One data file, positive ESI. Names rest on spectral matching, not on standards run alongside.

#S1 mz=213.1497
strong (>30%): 55.017 [C3H3O+] 55.054 [C4H7+] 93.069 [C7H9+] 113.964
medium (5-30%): 96.987 99.043 [C5H7O2+] 117.069 [C9H9+ (C3H12O3 lost)] 154.975 159.116 [C12H15+ (3 H2O lost)] 195.072
Assignment: Ion C12H21O3+, likely [M+H]+ of C12H20O3; structure open. Elutes at 3.9 min.
Structure candidates for C12H20O3 [M+H]+, most likely first: 0.08 12-methyl-oxacyclododecane-2,5-dione, CC1CCCCCCC(=O)CCC(=O)O1 (in silico); 0.08 oxacyclotridecane-2,5-dione, O=C1CCCCCCCCOC(=O)CC1; 0.84 not listed

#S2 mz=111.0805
strong (>30%): 55.054 [C4H7+ (C3H4O lost)] 57.032 [C3H5O+ (C4H6 lost)] 77.038 [C6H5+ (CH6O lost)] 79.054 [C6H7+ (CH4O lost)]
medium (5-30%): 51.939 55.017 [C3H3O+ (C4H8 lost)] 66.046 67.053 [C5H7+ (C2H4O lost)] 83.049 [C5H7O+ (C2H4 lost)] 93.069 [C7H9+ (H2O lost)]
Assignment: Ion formula C7H11O+; adduct and structure open. Elutes at 3.8 min.

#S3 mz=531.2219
strong (>30%): 277.105
medium (5-30%): 163.072 [C8H12NaO2+] 259.095 [C15H15O4+] 277.075 360.811 503.569
weak (<5%): 87.007 [C3H3O3+] 129.074 322.113 531.216 [C26H36NaO10+ precursor]
Assignment: Ion formula C26H36NaO10+; adduct and structure open. Elutes at 3.3 min.

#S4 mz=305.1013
strong (>30%): 133.100 [C10H13+] 145.101 [C11H13+] 189.051 [C9H10NaO3+] 259.094 [C13H16NaO4+ (CH2O2 lost)] 305.099 [C14H18NaO6+ precursor]
medium (5-30%): 43.017 [C2H3O+] 93.069 [C7H9+] 117.070 [C9H9+] 121.101 [C9H13+] 201.090 [C13H13O2+]
Assignment: Ion formula C14H18NaO6+; adduct and structure open. Another ion of the same compound would help confirm this. Elutes at 4.0 min.

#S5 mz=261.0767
strong (>30%): 93.069 [C7H9+] 121.064 [C8H9O+] 123.008
medium (5-30%): 68.997 [C3HO2+] 77.039 [C6H5+] 99.007 [C4H3O3+] 145.064 [C10H9O+] 166.997 173.059 [C11H9O2+ (C3H4O3 lost)] 201.055 [C12H9O3+ (C2H4O2 lost)]
Assignment: Ion formula C14H13O5+; adduct and structure open. Elutes at 4.5 min.

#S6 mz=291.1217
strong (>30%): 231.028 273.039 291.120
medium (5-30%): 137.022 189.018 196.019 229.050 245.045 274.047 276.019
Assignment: Unknown. Elutes at 3.6 min.

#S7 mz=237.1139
strong (>30%): 43.017 [C2H3O+] 55.018 [C3H3O+] 91.054 [C7H7+] 105.069 [C8H9+] 109.027 [C6H5O2+] 117.069 [C9H9+] 119.084 [C9H11+] 131.085 [C10H11+] 133.101 [C10H13+] 145.101 [C11H13+ (C2H4O4 lost)]
Assignment: Ion formula C13H17O4+; adduct and structure open. Elutes at 4.0 min.

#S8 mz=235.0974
strong (>30%): 43.017 [C2H3O+] 55.017 [C3H3O+] 79.054 [C6H7+] 81.070 [C6H9+] 93.069 [C7H9+] 105.069 [C8H9+] 107.086 [C8H11+] 109.027 [C6H5O2+] 121.101 [C9H13+] 131.085 [C10H11+]
Assignment: Ion C13H15O4+, likely [M+H]+ of C13H14O4; structure open. Elutes at 4.0 min.
Structure candidates for C13H14O4 [M+H]+, most likely first: 0.14 O=C(CO)C1=COC=C(CC2=CC=CCC2)O1; 0.03 Chojalactone C, C=C1COC(=O)C1(O)C(=O)C=CC=CC=CC; 0.83 not listed

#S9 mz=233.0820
strong (>30%): 109.064 [C7H9O+] 125.023 [C6H5O3+] 233.081 [C13H13O4+ precursor]
medium (5-30%): 81.070 [C6H9+] 121.064 [C8H9O+] 135.080 [C9H11O+ (C4H2O3 lost)] 163.075 [C10H11O2+ (C3H2O2 lost)] 165.055 191.070 [C11H11O3+ (C2H2O lost)] 215.071
Assignment: Ion formula C13H13O4+; adduct and structure open. Elutes at 4.7 min.

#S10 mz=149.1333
strong (>30%): 41.038 [C3H5+] 43.054 [C3H7+] 55.053 [C4H7+ (C7H10 lost)] 65.039 [C5H5+ (C6H12 lost)] 69.069 [C5H9+ (C6H8 lost)] 79.054 [C6H7+ (C5H10 lost)] 81.070 [C6H9+ (C5H8 lost)] 91.053 [C7H7+ (C4H10 lost)] 105.069 [C8H9+ (C3H8 lost)] 107.047
Assignment: Ion formula C11H17+; adduct and structure open. Elutes at 3.5 min.

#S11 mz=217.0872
strong (>30%): 91.053 [C7H7+] 115.054 [C9H7+] 128.061 [C10H8+•]
medium (5-30%): 53.038 [C4H5+] 55.017 [C3H3O+] 65.038 [C5H5+] 77.039 [C6H5+] 81.033 [C5H5O+] 90.046 [C7H6+•] 116.062 [C9H8+•]
Assignment: Ion formula C13H13O3+; adduct and structure open. Elutes at 3.8 min.

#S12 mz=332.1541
strong (>30%): 122.027 [C3H8NO2S+] 147.117 [C11H15+]
medium (5-30%): 175.112 [C12H15O+] 179.088 [C11H15S+] 193.122 [C12H17O2+] 202.017 [C7H8NO4S+] 243.105 [C12H19O3S+ (C3H7NO2 lost)] 286.147 [C14H24NO3S+ (CH2O2 lost)] 314.142 [C15H24NO4S+ (H2O lost)] 332.153 [C15H26NO5S+ precursor]
Assignment: Ion C15H26NO5S+, likely [M+H]+ of C15H25NO5S; structure open. Elutes at 3.9 min.

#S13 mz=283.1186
strong (>30%): 133.100 [C10H13+] 201.091 [C13H13O2+ (CH6O4 lost)] 219.102 [C13H15O3+ (CH2O2 + H2O lost)]
medium (5-30%): 43.017 [C2H3O+] 105.069 [C8H9+] 127.037 131.085 [C10H11+] 145.064 [C10H9O+] 145.101 [C11H13+] 173.096 [C12H13O+]
Assignment: Ion C14H19O6+, likely [M+H]+ of C14H18O6; structure open. Elutes at 3.7 min.

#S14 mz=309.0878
strong (>30%): 205.076 [C14H9N2+] 206.084 [C14H10N2+•]
medium (5-30%): 180.081 [C13H10N+] 204.068 [C14H8N2+•] 207.092 [C14H11N2+] 208.075 [C14H10NO+] 234.079 [C15H10N2O+•] 235.087 245.072 [C16H9N2O+ (CH2O2 + H2O lost)] 263.082
Assignment: Ion C17H13N2O4+, likely [M+H]+ of C17H12N2O4; structure open. Elutes at 4.4 min.
Structure candidates for C17H12N2O4 [M+H]+, most likely first: 0.47 Flazin, O=C(O)c1cc2c([nH]c3ccccc32)c(-c2ccc(CO)o2)n1; 0.08 O=C1c2ccncc2-c2[nH]c(=O)c3cc(CO)c(CO)cc3c21; 0.07 O=C1c2ncccc2-c2[nH]c(=O)c3cc(CO)c(CO)cc3c21; 0.06 O=C1c2cnccc2-c2[nH]c(=O)c3cc(CO)c(CO)cc3c21; 0.03 Cc1c(C(=O)O)cc2n(c1=O)C(O)c1cc3ccccc3nc1-2 (in silico); 0.29 not listed

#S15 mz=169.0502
strong (>30%): 85.028 [C4H5O2+ (C4H4O2 lost)]
medium (5-30%): 59.012 [C2H3O2+] 65.038 [C5H5+] 67.053 [C5H7+] 71.048 [C4H7O+ (C4H2O3 lost)] 79.054 [C6H7+ (C2H2O4 lost)] 81.033 [C5H5O+ (C3H4O3 lost)] 83.012 [C4H3O2+ (C4H6O2 lost)] 109.028 [C6H5O2+ (C2H4O2 lost)] 169.049 [C8H9O4+ precursor]
Assignment: Ion formula C8H9O4+; adduct and structure open. Elutes at 2.9 min.

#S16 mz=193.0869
strong (>30%): 91.053 [C7H7+] 117.070 [C9H9+ (C2H4O3 lost)] 147.080 [C10H11O+ (CH2O2 lost)] 175.074 [C11H11O2+ (H2O lost)]
medium (5-30%): 104.061 107.048 [C7H7O+ (C4H6O2 lost)] 115.054 [C9H7+ (C2H6O3 lost)] 118.040 119.086 [C9H11+ (C2H2O3 lost)] 132.056 [C9H8O+•]
Assignment: Ion C11H13O3+, likely [M+H]+ of C11H12O3; structure open. Elutes at 4.3 min.

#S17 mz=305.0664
strong (>30%): 187.038 [C11H7O3+] 201.055 [C12H9O3+] 229.050 [C13H9O4+ (C2H4O3 lost)]
medium (5-30%): 43.017 [C2H3O+] 65.038 [C5H5+] 91.017 91.054 [C7H7+] 127.053 [C10H7+] 137.023 [C7H5O3+] 155.049 [C11H7O+]
Assignment: Ion C15H13O7+, likely [M+H]+ of C15H12O7; structure open. Elutes at 4.4 min.

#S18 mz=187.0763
strong (>30%): 115.054 [C9H7+ (C3H4O2 lost)] 129.070 [C10H9+ (C2H2O2 lost)] 141.069 [C11H9+ (CH2O2 lost)]
medium (5-30%): 43.017 [C2H3O+] 57.070 116.062 [C9H8+•] 130.158 131.085 [C10H11+ (C2O2 lost)] 144.057 [C10H8O+•] 159.081 [C11H11O+ (CO lost)]
Assignment: Ion formula C12H11O2+; adduct and structure open. Elutes at 4.7 min.

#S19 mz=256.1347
strong (>30%): 256.134 [C16H18NO2+ precursor]
medium (5-30%): 69.069 [C5H9+] 146.060 [C9H8NO+] 214.123 [C14H16NO+ (C2H2O lost)]
weak (<5%): 41.038 [C3H5+] 130.066 170.060 [C11H8NO+ (C5H10O lost)] 182.057 200.070 [C12H10NO2+ (C4H8 lost)] 210.127 [C15H16N+ (CH2O2 lost)]
Assignment: Ion formula C16H18NO2+; adduct and structure open. Class: Indoles and derivatives. Elutes at 4.2 min.

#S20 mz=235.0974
strong (>30%): 77.039 [C6H5+] 91.053 [C7H7+]
medium (5-30%): 55.017 [C3H3O+] 79.054 [C6H7+] 81.033 [C5H5O+] 81.069 [C6H9+] 93.069 [C7H9+] 105.069 [C8H9+] 115.054 [C9H7+] 116.062 [C9H8+•]
Assignment: Ion formula C13H15O4+; adduct and structure open. Elutes at 4.8 min.

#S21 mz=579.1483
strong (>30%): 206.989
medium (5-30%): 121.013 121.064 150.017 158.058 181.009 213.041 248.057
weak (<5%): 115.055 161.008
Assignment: Not annotated. Elutes at 4.5 min.

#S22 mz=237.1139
strong (>30%): 133.101 [C10H13+] 201.091 [C13H13O2+ (2 H2O lost)] 219.101 [C13H15O3+ (H2O lost)]
medium (5-30%): 93.069 [C7H9+] 105.070 [C8H9+] 119.086 [C9H11+] 121.101 [C9H13+] 145.101 [C11H13+ (C2H4O4 lost)] 147.080 [C10H11O+ (C3H6O3 lost)] 173.095 [C12H13O+ (CH2O2 + H2O lost)]
Assignment: Ion C13H17O4+, likely [M+H]+ of C13H16O4; structure open. Elutes at 3.2 min.

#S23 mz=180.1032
strong (>30%): 43.053 [C3H7+] 67.054 [C5H7+] 69.033 [C4H5O+] 71.049 [C4H7O+] 95.048 [C6H7O+ (C4H7NO lost)] 112.076 [C6H10NO+ (C4H4O lost)] 120.080 [C8H10N+ (C2H4O2 lost)] 162.090 [C10H12NO+ (H2O lost)]
medium (5-30%): 41.038 [C3H5+] 134.096 [C9H12N+ (CH2O2 lost)]
Assignment: Ion C10H14NO2+, likely [M+H]+ of C10H13NO2; structure open. Elutes at 3.4 min.

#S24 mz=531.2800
strong (>30%): 301.189 402.237
medium (5-30%): 95.048 [C6H7O+] 166.123 [C10H16NO+] 191.115 [C9H16N2NaO+] 233.124 347.196 358.211 386.204 386.241
Assignment: Ion C25H40N4NaO7+, likely [M+Na]+ of C25H40N4O7; structure open. Class: Carboxylic acids and derivatives. Elutes at 4.7 min.

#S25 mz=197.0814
strong (>30%): 127.038 [C6H7O3+ (C4H6O lost)] 155.033 [C7H7O4+ (C3H6 lost)]
medium (5-30%): 43.017 [C2H3O+] 43.053 [C3H7+] 71.048 81.032 [C5H5O+] 94.014 109.028 [C6H5O2+ (C4H8O2 lost)] 137.023 [C7H5O3+ (C3H8O lost)] 151.112
Assignment: Ion C10H13O4+, likely [M+H]+ of C10H12O4; structure open. Elutes at 4.9 min.
Structure candidates for C10H12O4 [M+H]+, most likely first: 0.32 Maltyl isobutyrate, Cc1occc(=O)c1OC(=O)C(C)C; 0.68 not listed

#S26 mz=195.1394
strong (>30%): 69.069 [C5H9+] 81.069 [C6H9+] 135.117 [C10H15+ (C2H4O2 lost)] 149.133 [C11H17+ (CH2O2 lost)]
medium (5-30%): 57.069 [C4H9+] 79.054 [C6H7+] 81.034 [C5H5O+] 93.069 [C7H9+] 127.037 177.128 [C12H17O+ (H2O lost)]
Assignment: Ion formula C12H19O2+; adduct and structure open. Elutes at 3.5 min.

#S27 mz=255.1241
strong (>30%): 105.070 [C8H9+] 133.101 [C10H13+] 145.101 [C11H13+]
medium (5-30%): 43.017 [C2H3O+] 91.054 [C7H7+] 93.069 [C7H9+] 117.070 [C9H9+] 121.101 [C9H13+] 130.078 131.085 [C10H11+]
Assignment: Ion C13H19O5+, likely [M+H]+ of C13H18O5; structure open. Elutes at 3.1 min.

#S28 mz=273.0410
strong (>30%): 231.028 [C12H7O5+ (C2H2O lost)] 273.040 [C14H9O6+ precursor]
medium (5-30%): 43.017 [C2H3O+] 153.019 175.040 201.055 [C12H9O3+ (C2O3 lost)] 203.035 227.034 [C13H7O4+ (CH2O2 lost)] 233.007 255.029
Assignment: Ion formula C14H9O6+; adduct and structure open. May be an in-source fragment. Elutes at 2.9 min.

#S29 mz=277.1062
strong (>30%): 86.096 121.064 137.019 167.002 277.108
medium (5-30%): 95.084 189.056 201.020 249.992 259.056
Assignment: Not annotated. Elutes at 4.2 min.

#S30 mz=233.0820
strong (>30%): 43.017 [C2H3O+] 151.038 [C8H7O3+ (C5H6O lost)] 191.070 [C11H11O3+ (C2H2O lost)]
medium (5-30%): 68.997 [C3HO2+] 77.038 [C6H5+] 79.054 [C6H7+] 81.070 [C6H9+] 83.048 [C5H7O+] 121.063 [C8H9O+] 125.059 [C7H9O2+]
Assignment: Ion C13H13O4+, likely [M+H]+ of C13H12O4; structure open. Class: Benzopyrans. Elutes at 3.8 min.

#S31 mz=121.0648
strong (>30%): 77.039 [C6H5+ (C2H4O lost)]
medium (5-30%): 51.023 [C4H3+ (C4H6O lost)] 91.054 [C7H7+ (CH2O lost)] 93.069 [C7H9+ (CO lost)]
weak (<5%): 55.018 60.986 65.038 [C5H5+ (C3H4O lost)] 78.046 103.053 121.065 [C8H9O+ precursor]
Assignment: Ion formula C8H9O+; adduct and structure open. Elutes at 4.5 min.

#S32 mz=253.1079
strong (>30%): 125.023 [C6H5O3+] 129.070 [C10H9+] 139.038 [C7H7O3+] 147.080 [C10H11O+]
medium (5-30%): 93.069 [C7H9+] 121.063 121.099 145.063 167.033 [C8H7O4+ (C5H10O lost)] 217.084 [C13H13O3+ (2 H2O lost)]
Assignment: Ion C13H17O5+, likely [M+H]+ of C13H16O5; structure open. Elutes at 4.8 min.
Structure candidates for C13H16O5 [M+H]+, most likely first: 0.06 Roussoellide, C=C1OC(=O)C2(C(C=CC)C=CC(O)C2O)C1O; 0.04 CC1=C(C(=O)O)C(=O)C(C)(C=CC=CCCO)O1; 0.90 not listed

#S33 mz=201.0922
strong (>30%): 77.038 [C6H5+] 79.054 [C6H7+] 91.053 [C7H7+] 105.069 [C8H9+ (C5H4O2 lost)] 115.054 [C9H7+ (C4H6O2 lost)] 128.061 [C10H8+•]
medium (5-30%): 103.053 [C8H7+ (C5H6O2 lost)] 116.062 [C9H8+•] 117.069 [C9H9+ (C4H4O2 lost)] 129.069 [C10H9+ (C3H4O2 lost)]
Assignment: Ion formula C13H13O2+; adduct and structure open. Elutes at 3.1 min.

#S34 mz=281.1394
strong (>30%): 43.017 [C2H3O+] 55.054 [C4H7+] 77.038 [C6H5+] 79.054 [C6H7+] 91.054 [C7H7+] 105.069 [C8H9+] 128.062 [C10H8+•] 129.070 [C10H9+] 130.078 [C10H10+•] 141.070 [C11H9+]
Assignment: Ion formula C15H21O5+; adduct and structure open. Elutes at 4.0 min.

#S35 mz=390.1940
strong (>30%): 193.072 [C8H9N4O2+] 322.128 [C17H16N5O2+ (C5H8 lost)] 390.193 [C22H24N5O2+ precursor]
medium (5-30%): 60.044 69.044 91.052 153.080 198.125 271.970 320.114 [C17H14N5O2+ (C5H10 lost)]
Assignment: Tentative: Roquefortine C (C22H23N5O2, [M+H]+), C=CC(C)(C)C12CC3C(=O)NC(=Cc4c[nH]cn4)C(=O)N3C1Nc1ccccc12, or a close isomer. Elutes at 4.9 min.

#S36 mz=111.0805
strong (>30%): 43.017 [C2H3O+ (C5H8 lost)] 55.054 [C4H7+ (C3H4O lost)] 93.069 [C7H9+ (H2O lost)] 111.080 [C7H11O+ precursor]
medium (5-30%): 55.017 [C3H3O+ (C4H8 lost)] 67.053 [C5H7+ (C2H4O lost)] 69.993 77.039 [C6H5+ (CH6O lost)] 81.069 [C6H9+ (CH2O lost)] 91.054
Assignment: Ion formula C7H11O+; adduct and structure open. Class: Organooxygen compounds. Elutes at 4.7 min.

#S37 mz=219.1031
strong (>30%): 43.017 [C2H3O+] 77.039 [C6H5+] 79.054 [C6H7+] 91.054 [C7H7+] 105.069 [C8H9+] 115.054 [C9H7+]
medium (5-30%): 55.017 [C3H3O+] 103.053 [C8H7+] 117.070 [C9H9+] 129.070 [C10H9+ (C3H6O3 lost)]
Assignment: Ion formula C13H15O3+; adduct and structure open. Elutes at 3.1 min.

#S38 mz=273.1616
strong (>30%): 41.038 [C3H5+] 69.069 [C5H9+] 118.065 [C8H8N+]
medium (5-30%): 91.053 [C7H7+] 115.054 [C9H7+] 130.065 [C9H8N+] 143.072 [C10H9N+•] 144.081 [C10H10N+] 146.060 [C9H8NO+] 196.112 [C14H14N+ (C2H7NO2 lost)]
Assignment: Ion formula C16H21N2O2+; adduct and structure open. Elutes at 4.3 min.
Structure candidates for C16H20N2O2 [M+H]+, most likely first: 0.04 2-amino-3-[1-(3-methylbut-2-enyl)indol-3-yl]propanoic acid, CC(C)=CCn1cc(CC(N)C(=O)O)c2ccccc21; 0.04 R-n-dmat, C=CC(C)(C)n1cc(CC(N)C(=O)O)c2ccccc21; 0.04 CC(C)=CCc1cccc2[nH]cc(CC(N)C(=O)O)c12; 0.88 not listed

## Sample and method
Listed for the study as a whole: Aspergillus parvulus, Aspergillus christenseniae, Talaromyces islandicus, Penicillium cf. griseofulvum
Instrument: 6545 Q-TOF LC/MS
Title: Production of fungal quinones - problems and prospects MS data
